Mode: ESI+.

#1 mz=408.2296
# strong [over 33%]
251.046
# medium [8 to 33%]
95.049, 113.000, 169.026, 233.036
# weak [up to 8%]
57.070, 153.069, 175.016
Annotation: Formula C22H31O4P, ion [M+NH4]+. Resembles Isodecyl diphenyl phosphate (CC(C)CCCCCCCOP(=O)(Oc1ccccc1)Oc1ccccc1) but not peak for peak; possibly an isomer. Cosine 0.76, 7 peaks. Eluted at 8.3 min.
Peak formulas, by exact mass: 95.049 = C6H7O+; 153.069 = C12H9+; 175.016 = C6H8O4P+; 251.046 = C12H12O4P+ (loss of C10H23N)

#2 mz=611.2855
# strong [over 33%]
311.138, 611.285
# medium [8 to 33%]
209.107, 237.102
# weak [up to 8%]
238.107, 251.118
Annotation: The ion is C35H39N4O6+. Eluted at 7.3 min.
Peak formulas, by exact mass: 209.107 = C14H13N2+; 237.102 = C15H13N2O+; 238.107 = C12H16NO4+; 251.118 = C16H15N2O+; 311.138 = C18H19N2O3+; 611.285 = precursor

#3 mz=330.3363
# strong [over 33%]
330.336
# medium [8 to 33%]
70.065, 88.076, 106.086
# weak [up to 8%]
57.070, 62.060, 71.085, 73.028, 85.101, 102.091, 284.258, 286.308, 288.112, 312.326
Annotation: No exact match. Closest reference: Lauryldiethanolamine, CCCCCCCCCCCCN(CCO)CCO ([M+H]+ 274.2741), shifted by +56.0626 (+C4H8). So [M+H]+ of C20H43NO2. Reads as C4H8 more (longer chain). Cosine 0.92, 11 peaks. Eluted at 7.0 min.
Peak formulas, by exact mass: 57.070 = C4H9+; 62.060 = C2H8NO+; 70.065 = C4H8N+; 71.085 = C5H11+; 85.101 = C6H13+; 88.076 = C4H10NO+; 102.091 = C5H12NO+; 106.086 = C4H12NO2+; 312.326 = C20H42NO+ (loss of H2O); 330.336 = precursor

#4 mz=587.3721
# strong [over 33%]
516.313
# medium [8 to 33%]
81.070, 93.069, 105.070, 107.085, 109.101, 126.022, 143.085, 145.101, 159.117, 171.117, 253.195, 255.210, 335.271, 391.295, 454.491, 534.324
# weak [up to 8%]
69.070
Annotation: Likely formula C30H51NO7S ([M+NH4]+, ion C30H55N2O7S+). Likely class: Steroids and steroid derivatives. Eluted at 6.6 min.
Peak formulas, by exact mass: 69.070 = C5H9+; 81.070 = C6H9+; 93.069 = C7H9+; 105.070 = C8H9+; 107.085 = C8H11+; 109.101 = C8H13+; 126.022 = C2H8NO3S+; 143.085 = C11H11+; 145.101 = C11H13+; 159.117 = C12H15+; 171.117 = C13H15+; 253.195 = C19H25+; 255.210 = C19H27+; 391.295 = C23H39N2O3+ (loss of C7H16O4S); 516.313 = C30H46NO4S+ (loss of H9NO3); 534.324 = C30H48NO5S+ (loss of 2 H2O + NH3)

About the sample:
Source: Mus musculus
MS platform: Q Exactive
Study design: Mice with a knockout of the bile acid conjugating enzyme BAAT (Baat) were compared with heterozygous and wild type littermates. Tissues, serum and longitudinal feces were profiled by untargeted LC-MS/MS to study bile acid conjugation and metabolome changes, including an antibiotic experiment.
Sample metadata: material: gallbladder; extract: 70% methanol; genotype: wild type
Project: BAAT knockout mouse metabolome
Accession: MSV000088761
